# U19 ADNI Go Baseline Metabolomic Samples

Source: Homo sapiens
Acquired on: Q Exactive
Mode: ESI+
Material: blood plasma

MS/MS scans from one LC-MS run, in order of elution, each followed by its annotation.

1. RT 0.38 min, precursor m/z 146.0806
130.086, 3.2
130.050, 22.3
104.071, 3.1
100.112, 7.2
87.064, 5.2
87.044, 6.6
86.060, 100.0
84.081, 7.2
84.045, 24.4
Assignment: C6H11NO3, [M+H]+: 4-acetamidobutanoate or an isomer (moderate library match). CC(=O)NCCCC(=O)O.
Peaks:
- m/z 104.071 C4H10NO2+
- m/z 87.044 C4H7O2+
- m/z 86.060 C4H8NO+
- m/z 84.081 C5H10N+

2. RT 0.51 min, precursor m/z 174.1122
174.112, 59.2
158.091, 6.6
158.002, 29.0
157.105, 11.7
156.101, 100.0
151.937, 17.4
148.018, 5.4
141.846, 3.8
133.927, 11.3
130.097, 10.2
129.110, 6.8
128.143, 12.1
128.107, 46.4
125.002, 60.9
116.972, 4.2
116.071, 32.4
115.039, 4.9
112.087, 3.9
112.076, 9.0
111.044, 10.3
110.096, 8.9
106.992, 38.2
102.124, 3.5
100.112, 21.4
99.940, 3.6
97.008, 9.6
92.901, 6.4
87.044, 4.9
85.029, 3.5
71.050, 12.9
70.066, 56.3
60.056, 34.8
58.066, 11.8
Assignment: Likely formula C8H15NO3 ([M+H]+, ion C8H16NO3+).
Peaks:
- m/z 174.112 precursor
- m/z 156.101 C8H14NO2+
- m/z 128.107 C7H14NO+
- m/z 116.071 C5H10NO2+
- m/z 115.039 C5H7O3+
- m/z 112.076 C6H10NO+
- m/z 111.044 C6H7O2+
- m/z 110.096 C7H12N+
- m/z 100.112 C6H14N+
- m/z 87.044 C4H7O2+
- m/z 71.050 C4H7O+
- m/z 70.066 C4H8N+
- m/z 58.066 C3H8N+

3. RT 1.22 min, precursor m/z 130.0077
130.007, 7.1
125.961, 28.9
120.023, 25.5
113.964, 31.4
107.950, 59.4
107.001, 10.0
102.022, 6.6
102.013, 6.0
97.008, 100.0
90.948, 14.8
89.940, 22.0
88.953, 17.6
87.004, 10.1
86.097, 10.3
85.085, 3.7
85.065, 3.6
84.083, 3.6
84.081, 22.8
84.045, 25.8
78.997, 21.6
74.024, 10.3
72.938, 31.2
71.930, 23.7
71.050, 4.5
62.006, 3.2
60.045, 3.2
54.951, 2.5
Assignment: Unassigned.

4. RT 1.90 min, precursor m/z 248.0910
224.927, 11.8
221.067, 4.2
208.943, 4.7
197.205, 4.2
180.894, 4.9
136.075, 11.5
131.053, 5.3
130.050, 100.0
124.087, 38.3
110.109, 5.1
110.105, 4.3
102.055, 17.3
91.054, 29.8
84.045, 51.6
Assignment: Ion formula C13H14NO4+; adduct and structure open. Class: Carboxylic acids and derivatives.
Chance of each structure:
- N-Phenylacetylglutamic acid, O=C(O)CCC(NC(=O)Cc1ccccc1)C(=O)O as [M+H-H2O]+, p=0.30
- 5-oxo-1-(2-phenylacetyl)pyrrolidine-2-carboxylic acid, O=C(O)C1CCC(=O)N1C(=O)Cc1ccccc1 as [M+H]+, p=0.04
- N-(2,6-dioxooxan-3-yl)-2-phenylacetamide, O=C(Cc1ccccc1)NC1CCC(=O)OC1=O as [M+H]+, p=0.03
- not listed, p=0.63
Peaks:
- m/z 136.075 C8H10NO+
- m/z 130.050 C5H8NO3+
- m/z 102.055 C4H8NO2+
- m/z 91.054 C7H7+
- m/z 84.045 C4H6NO+

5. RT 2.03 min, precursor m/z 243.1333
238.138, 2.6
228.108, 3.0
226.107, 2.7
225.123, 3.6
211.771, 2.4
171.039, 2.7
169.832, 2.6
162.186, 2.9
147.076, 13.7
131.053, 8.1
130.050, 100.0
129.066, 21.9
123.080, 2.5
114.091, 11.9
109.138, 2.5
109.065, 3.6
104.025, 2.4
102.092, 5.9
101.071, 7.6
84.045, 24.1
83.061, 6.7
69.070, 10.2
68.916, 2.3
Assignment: Likely formula C11H18N2O4 ([M+H]+, ion C11H19N2O4+). Class: Carboxylic acids and derivatives.
Peaks:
- m/z 147.076 C5H11N2O3+
- m/z 130.050 C5H8NO3+
- m/z 129.066 C5H9N2O2+
- m/z 114.091 C6H12NO+
- m/z 102.092 C5H12NO+
- m/z 101.071 C4H9N2O+
- m/z 84.045 C4H6NO+
- m/z 83.061 C4H7N2+
- m/z 69.070 C5H9+

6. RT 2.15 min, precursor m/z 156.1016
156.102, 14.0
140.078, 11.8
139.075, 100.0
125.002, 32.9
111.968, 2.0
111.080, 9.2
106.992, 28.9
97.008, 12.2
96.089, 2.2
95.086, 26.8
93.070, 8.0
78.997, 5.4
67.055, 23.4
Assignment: Ion formula C8H14NO2+; adduct and structure open.
Peaks:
- m/z 156.102 precursor
- m/z 139.075 C8H11O2+
- m/z 111.080 C7H11O+
- m/z 95.086 C7H11+
- m/z 93.070 C7H9+
- m/z 67.055 C5H7+

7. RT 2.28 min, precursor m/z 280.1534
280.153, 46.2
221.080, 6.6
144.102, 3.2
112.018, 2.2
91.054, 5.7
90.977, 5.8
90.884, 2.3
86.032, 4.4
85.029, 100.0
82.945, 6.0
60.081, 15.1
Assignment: Putatively Phenylacetyl-carnitine (C15H22NO4, [M]+): C[N+](C)(C)CC(CC(=O)O)OC(=O)Cc1ccccc1.
Peaks:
- m/z 280.153 precursor
- m/z 221.080 C12H13O4+
- m/z 144.102 C7H14NO2+
- m/z 91.054 C7H7+ benzyl/tropylium
- m/z 85.029 C4H5O2+ acylcarnitine marker
- m/z 60.081 C3H10N+ protonated trimethylamine

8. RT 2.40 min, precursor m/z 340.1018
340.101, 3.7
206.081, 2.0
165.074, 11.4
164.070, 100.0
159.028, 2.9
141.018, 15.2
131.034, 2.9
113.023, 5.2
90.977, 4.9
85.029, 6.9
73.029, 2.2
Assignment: Ion formula C15H18NO8+; adduct and structure open. Class: Organooxygen compounds.
Peaks:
- m/z 340.101 precursor
- m/z 164.070 C9H10NO2+
- m/z 141.018 C6H5O4+
- m/z 113.023 C5H5O3+
- m/z 85.029 C4H5O2+

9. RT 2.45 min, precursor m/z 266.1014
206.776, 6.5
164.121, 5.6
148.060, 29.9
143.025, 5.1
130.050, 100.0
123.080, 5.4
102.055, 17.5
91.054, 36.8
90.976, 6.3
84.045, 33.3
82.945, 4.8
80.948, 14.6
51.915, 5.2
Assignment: [M+H]+, C13H15NO5, O=C(O)CCC(NC(=O)Cc1ccccc1)C(=O)O, N-Phenylacetylglutamic acid [level 2]. Compound class: Organic acids and derivatives / Carboxylic acids and derivatives.
Peaks:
- m/z 148.060 C5H10NO4+
- m/z 130.050 C5H8NO3+
- m/z 102.055 C4H8NO2+
- m/z 91.054 C7H7+ benzyl/tropylium
- m/z 84.045 C4H6NO+

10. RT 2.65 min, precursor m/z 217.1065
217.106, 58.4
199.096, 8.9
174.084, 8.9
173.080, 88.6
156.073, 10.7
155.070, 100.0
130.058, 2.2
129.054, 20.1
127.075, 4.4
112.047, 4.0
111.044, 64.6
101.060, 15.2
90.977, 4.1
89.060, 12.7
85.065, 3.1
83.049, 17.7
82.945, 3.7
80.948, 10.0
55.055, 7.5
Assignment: Ion formula C10H17O5+; adduct and structure open.
Peaks:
- m/z 217.106 precursor
- m/z 199.096 C10H15O4+
- m/z 173.080 C8H13O4+
- m/z 155.070 C8H11O3+
- m/z 129.054 C6H9O3+
- m/z 127.075 C7H11O2+
- m/z 111.044 C6H7O2+
- m/z 101.060 C5H9O2+
- m/z 89.060 C4H9O2+
- m/z 83.049 C5H7O+
- m/z 55.055 C4H7+

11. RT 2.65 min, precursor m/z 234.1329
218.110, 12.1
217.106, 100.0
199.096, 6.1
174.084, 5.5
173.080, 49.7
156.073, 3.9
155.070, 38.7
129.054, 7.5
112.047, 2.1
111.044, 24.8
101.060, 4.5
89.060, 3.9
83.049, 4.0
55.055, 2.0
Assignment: Ion formula C10H20NO5+; adduct and structure open.
Peaks:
- m/z 217.106 C10H17O5+
- m/z 199.096 C10H15O4+
- m/z 173.080 C8H13O4+
- m/z 155.070 C8H11O3+
- m/z 129.054 C6H9O3+
- m/z 111.044 C6H7O2+
- m/z 101.060 C5H9O2+

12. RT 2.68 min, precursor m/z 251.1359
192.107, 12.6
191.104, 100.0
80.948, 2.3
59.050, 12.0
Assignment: No annotation.
